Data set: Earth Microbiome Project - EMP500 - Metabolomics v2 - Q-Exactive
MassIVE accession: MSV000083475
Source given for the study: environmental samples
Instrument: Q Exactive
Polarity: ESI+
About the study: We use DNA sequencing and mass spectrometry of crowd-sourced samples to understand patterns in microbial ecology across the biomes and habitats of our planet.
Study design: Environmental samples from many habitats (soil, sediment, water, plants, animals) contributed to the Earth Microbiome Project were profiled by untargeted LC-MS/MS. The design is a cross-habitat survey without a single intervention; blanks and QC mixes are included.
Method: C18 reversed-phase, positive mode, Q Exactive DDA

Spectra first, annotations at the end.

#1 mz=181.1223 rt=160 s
ion 57.070: 11.1 C4H9+ (C7H8O2 lost), ion 81.070: 2.3, ion 83.049: 11.7 C5H7O+ (C6H10O lost), ion 95.049: 7.0 C6H7O+ (C5H10O lost), ion 97.065: 4.8 C6H9O+ (C5H8O lost), ion 107.085: 4.9 C8H11+ (C3H6O2 lost), ion 116.972: 9.0, ion 121.101: 5.8, ion 125.060: 36.4 C7H9O2+ (C4H8 lost), ion 135.117: 3.4, ion 139.988: 2.4, ion 140.068: 2.6, ion 145.101: 4.2 C11H13+ (2 H2O lost), ion 163.112: 100.0 C11H15O+ (H2O lost), ion 181.122: 42.1 C11H17O2+ precursor
#2 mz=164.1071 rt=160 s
ion 52.948: 5.5, ion 69.034: 10.8 C4H5O+ (C6H9N lost), ion 79.054: 15.3 C6H7+ (C4H7NO lost), ion 81.070: 10.4 C6H9+ (C4H5NO lost), ion 86.060: 36.5 C4H8NO+ (C6H6 lost), ion 98.060: 13.5 C5H8NO+ (C5H6 lost), ion 100.025: 14.6, ion 113.964: 26.1, ion 118.035: 9.9, ion 131.974: 14.1, ion 135.089: 7.1, ion 164.106: 100.0 C10H14NO+ precursor
#3 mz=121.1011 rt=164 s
ion 55.055: 4.4 C4H7+ (C5H6 lost), ion 66.967: 3.5, ion 67.055: 30.7 C5H7+ (C4H6 lost), ion 79.054: 70.8 C6H7+ (C3H6 lost), ion 84.960: 19.6, ion 91.054: 4.5 C7H7+ (C2H6 lost), ion 93.070: 86.3 C7H9+ (C2H4 lost), ion 95.049: 4.8, ion 97.008: 16.7, ion 121.101: 100.0
#4 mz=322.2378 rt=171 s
ion 70.065: 4.8 C4H8N+, ion 72.081: 100.0 C4H10N+, ion 83.086: 3.4, ion 102.091: 5.2 C5H12NO+, ion 119.086: 3.5, ion 123.116: 5.7 C9H15+ (C10H17NO3 lost), ion 133.100: 3.3, ion 145.049: 4.1, ion 145.101: 4.9 C11H13+ (C8H19NO3 lost), ion 173.132: 19.8 C13H17+ (C6H15NO3 lost), ion 187.148: 10.3 C14H19+ (C5H13NO3 lost), ion 191.107: 8.2 C12H15O2+ (C7H17NO lost), ion 191.144: 3.4, ion 215.151: 3.8, ion 216.124: 4.0, ion 222.149: 5.2 C13H20NO2+ (C6H12O lost), ion 233.154: 10.6 C15H21O2+ (C4H11NO lost), ion 235.996: 3.6, ion 259.170: 3.3, ion 322.237: 88.9 C19H32NO3+ precursor
#5 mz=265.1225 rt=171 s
ion 53.030: 4.8, ion 53.033: 5.0, ion 72.081: 7.9, ion 122.071: 13.3, ion 131.048: 9.2 C9H7O+ (C9H10O lost), ion 133.065: 17.6 C9H9O+ (C9H8O lost), ion 145.065: 16.3 C10H9O+ (C8H8O lost), ion 153.803: 5.4, ion 171.080: 15.4 C12H11O+ (C6H6O lost), ion 265.123: 100.0 C18H17O2+ precursor
#6 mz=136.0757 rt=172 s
ion 62.993: 5.1, ion 83.929: 4.8, ion 91.054: 12.9 C7H7+ (CH3NO lost), ion 108.081: 16.9 C7H10N+ (CO lost), ion 136.076: 100.0 C8H10NO+ precursor
#7 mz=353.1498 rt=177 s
ion 56.050: 2.2, ion 68.998: 3.1, ion 72.081: 13.6, ion 81.070: 3.6, ion 93.070: 4.0, ion 121.064: 8.6, ion 123.044: 5.3 C7H7O2+, ion 124.991: 2.6, ion 130.065: 100.0 C9H8N+, ion 133.101: 5.3, ion 134.105: 3.4, ion 144.080: 16.2 C10H10N+, ion 147.044: 10.0 C9H7O2+, ion 149.059: 93.6 C9H9O2+, ion 156.081: 4.1 C11H10N+ (C9H11NO4 lost), ion 193.122: 8.4, ion 194.126: 13.4, ion 200.070: 8.9 C12H10NO2+ (C8H11NO2 lost), ion 217.097: 4.5 C12H13N2O2+ (C8H8O2 lost), ion 267.840: 3.4, ion 276.102: 4.8 C18H14NO2+ (C2H7NO2 lost), ion 277.015: 3.3, ion 335.065: 3.3, ion 336.123: 37.4 C20H18NO4+ (NH3 lost), ion 353.151: 4.3 C20H21N2O4+ precursor
#8 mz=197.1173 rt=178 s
ion 91.054: 3.2 C7H7+ (C4H10O3 lost), ion 93.070: 10.7 C7H9+ (C4H8O3 lost), ion 95.049: 2.5 C6H7O+ (C5H10O2 lost), ion 105.070: 4.9 C8H9+ (C3H8O3 lost), ion 107.085: 37.6 C8H11+ (C3H6O3 lost), ion 109.065: 2.2 C7H9O+ (C4H8O2 lost), ion 109.101: 2.6 C8H13+ (C3H4O3 lost), ion 119.086: 4.2 C9H11+ (C2H6O3 lost), ion 121.065: 4.7 C8H9O+ (C3H8O2 lost), ion 133.101: 37.1 C10H13+ (CH2O2 + H2O lost), ion 135.117: 57.8, ion 137.096: 3.5 C9H13O+ (C2H4O2 lost), ion 151.112: 4.8 C10H15O+ (CH2O2 lost), ion 161.096: 32.6 C11H13O+ (2 H2O lost), ion 179.107: 100.0 C11H15O2+ (H2O lost), ion 197.117: 91.3 C11H17O3+ precursor

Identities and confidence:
1 (181.1223): C11H17O2+; most likely C11H16O2 as [M+H]+. No structure assigned.
Ranked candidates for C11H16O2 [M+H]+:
3-methyl-1-(7-oxabicyclo[2.2.1]heptan-2-yl)but-2-en-1-one, CC(C)=CC(=O)C1CC2CCC1O2: 0.09
2,2-dimethyl-5,6,7,8-tetrahydro-3H-chromen-4-one, CC1(C)CC(=O)C2=C(CCCC2)O1: 0.06
CC(C)=CC(=O)CC1CCCC1=O (in silico): 0.03
not listed: 0.82
2 (164.1071): Ion formula C10H14NO+; adduct and structure open.
3 (121.1011): Ion formula C9H13+; adduct and structure open.
4 (322.2378): Ion formula C19H32NO3+; adduct and structure open.
Ranked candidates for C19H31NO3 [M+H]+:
COCCCNCC1C(=O)OC2CC3(C)CCCC(C)=C3CC21: 0.11
CCC(CO)NCC1C(=O)OC2CC3(C)CCCC(C)=C3CC21: 0.06
not listed: 0.83
5 (265.1225): Ion formula C18H17O2+; adduct and structure open.
6 (136.0757): Ion formula C8H10NO+; adduct and structure open.
7 (353.1498): Level 3: related to the [M+H]+ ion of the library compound, O=C(O)C(Cc1c[nH]c2ccccc12)NCC=Cc1ccccc1, with +O2 (+31.9898 Da). That gives C20H20N2O4 ([M+H]+). Most simply two more oxygens, position undetermined. The scaffold is a hypothesis.
8 (197.1173): Putatively Loliolide (C11H16O3, [M+H]+): CC1(C)CC(O)CC2(C)OC(=O)C=C12
